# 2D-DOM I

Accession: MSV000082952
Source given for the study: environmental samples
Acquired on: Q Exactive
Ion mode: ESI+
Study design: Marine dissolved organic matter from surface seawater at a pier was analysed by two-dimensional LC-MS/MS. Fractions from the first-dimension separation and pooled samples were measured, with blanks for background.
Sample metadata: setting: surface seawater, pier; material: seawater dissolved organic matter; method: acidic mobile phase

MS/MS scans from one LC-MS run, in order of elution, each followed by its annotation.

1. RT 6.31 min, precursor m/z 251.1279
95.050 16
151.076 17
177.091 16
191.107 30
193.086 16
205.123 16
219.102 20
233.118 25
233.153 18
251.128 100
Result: Composition C14H19O4+; not identified further.
Peak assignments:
- 95.050 C6H7O+
- 151.076 C9H11O2+
- 177.091 C11H13O2+
- 191.107 C12H15O2+
- 193.086 C11H13O3+
- 205.123 C13H17O2+
- 219.102 C13H15O3+
- 233.118 C14H17O3+
- 251.128 precursor

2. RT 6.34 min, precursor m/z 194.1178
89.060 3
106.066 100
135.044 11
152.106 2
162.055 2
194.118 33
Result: Ion C11H16NO2+, likely [M+H]+ of C11H15NO2; structure open.
Peak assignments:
- 106.066 C7H8N+
- 135.044 C8H7O2+
- 194.118 precursor
Possible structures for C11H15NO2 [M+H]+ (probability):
- ethyl 3-(4-aminophenyl)propanoate, CCOC(=O)CCc1ccc(N)cc1 (12%)
- not listed (88%)

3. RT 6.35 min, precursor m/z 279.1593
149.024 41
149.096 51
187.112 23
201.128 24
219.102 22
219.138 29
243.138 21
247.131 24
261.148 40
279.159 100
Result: Composition C16H23O4+; not identified further.
Peak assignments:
- 149.024 C8H5O3+
- 149.096 C10H13O+
- 187.112 C13H15O+
- 201.128 C14H17O+
- 219.102 C13H15O3+
- 219.138 C14H19O2+
- 243.138 C16H19O2+
- 261.148 C16H21O3+
- 279.159 precursor

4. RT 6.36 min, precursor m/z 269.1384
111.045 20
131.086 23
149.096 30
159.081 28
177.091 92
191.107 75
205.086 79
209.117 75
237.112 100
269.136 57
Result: Not annotated.

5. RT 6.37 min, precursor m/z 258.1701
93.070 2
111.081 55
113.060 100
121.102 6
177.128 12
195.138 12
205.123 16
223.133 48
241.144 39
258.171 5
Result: Composition C13H24NO4+; not identified further. Likely class: Lactones.
Peak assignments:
- 111.081 C7H11O+
- 113.060 C6H9O2+
- 121.102 C9H13+
- 177.128 C12H17O+
- 195.138 C12H19O2+
- 205.123 C13H17O2+
- 223.133 C13H19O3+
- 241.144 C13H21O4+
- 258.171 precursor

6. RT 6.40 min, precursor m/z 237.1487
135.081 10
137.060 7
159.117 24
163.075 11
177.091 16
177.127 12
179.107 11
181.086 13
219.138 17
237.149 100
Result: Ion C14H21O3+, likely [M+H]+ of C14H20O3; structure open.
Peak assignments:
- 135.081 C9H11O+
- 137.060 C8H9O2+
- 159.117 C12H15+
- 163.075 C10H11O2+
- 177.091 C11H13O2+
- 177.127 C12H17O+
- 179.107 C11H15O2+
- 181.086 C10H13O3+
- 219.138 C14H19O2+
- 237.149 precursor

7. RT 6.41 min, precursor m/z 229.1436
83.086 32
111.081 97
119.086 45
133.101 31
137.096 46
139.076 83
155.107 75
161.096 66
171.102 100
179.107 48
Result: Composition C12H21O4+; not identified further.
Peak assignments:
- 83.086 C6H11+
- 111.081 C7H11O+
- 119.086 C9H11+
- 133.101 C10H13+
- 137.096 C9H13O+
- 139.076 C8H11O2+
- 155.107 C9H15O2+
- 161.096 C11H13O+
- 171.102 C9H15O3+
- 179.107 C11H15O2+

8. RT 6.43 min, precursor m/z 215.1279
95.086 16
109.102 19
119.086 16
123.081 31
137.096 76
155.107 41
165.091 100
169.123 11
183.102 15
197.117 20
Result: Composition C11H19O4+; not identified further.
Peak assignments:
- 95.086 C7H11+
- 109.102 C8H13+
- 119.086 C9H11+
- 123.081 C8H11O+
- 137.096 C9H13O+
- 155.107 C9H15O2+
- 165.091 C10H13O2+
- 169.123 C10H17O2+
- 183.102 C10H15O3+
- 197.117 C11H17O3+

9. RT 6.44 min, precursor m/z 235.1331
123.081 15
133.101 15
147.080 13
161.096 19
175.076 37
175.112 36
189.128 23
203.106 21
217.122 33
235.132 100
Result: Unknown.

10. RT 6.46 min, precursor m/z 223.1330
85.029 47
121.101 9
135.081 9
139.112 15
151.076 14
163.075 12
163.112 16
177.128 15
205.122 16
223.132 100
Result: Composition C13H19O3+; not identified further.
Peak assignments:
- 85.029 C4H5O2+
- 121.101 C9H13+
- 135.081 C9H11O+
- 139.112 C9H15O+
- 151.076 C9H11O2+
- 163.075 C10H11O2+
- 163.112 C11H15O+
- 177.128 C12H17O+
- 205.122 C13H17O2+
- 223.132 precursor

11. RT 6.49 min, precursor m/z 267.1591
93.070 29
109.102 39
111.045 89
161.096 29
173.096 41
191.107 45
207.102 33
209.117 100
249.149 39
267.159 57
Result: Composition C15H23O4+; not identified further.
Peak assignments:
- 93.070 C7H9+
- 109.102 C8H13+
- 111.045 C6H7O2+
- 161.096 C11H13O+
- 173.096 C12H13O+
- 191.107 C12H15O2+
- 207.102 C12H15O3+
- 209.117 C12H17O3+
- 249.149 C15H21O3+
- 267.159 precursor

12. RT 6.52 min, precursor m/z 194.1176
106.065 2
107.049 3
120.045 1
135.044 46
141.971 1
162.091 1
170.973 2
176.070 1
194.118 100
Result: Composition C11H16NO2+; not identified further.
Peak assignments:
- 106.065 C7H8N+
- 107.049 C7H7O+
- 135.044 C8H7O2+
- 194.118 precursor
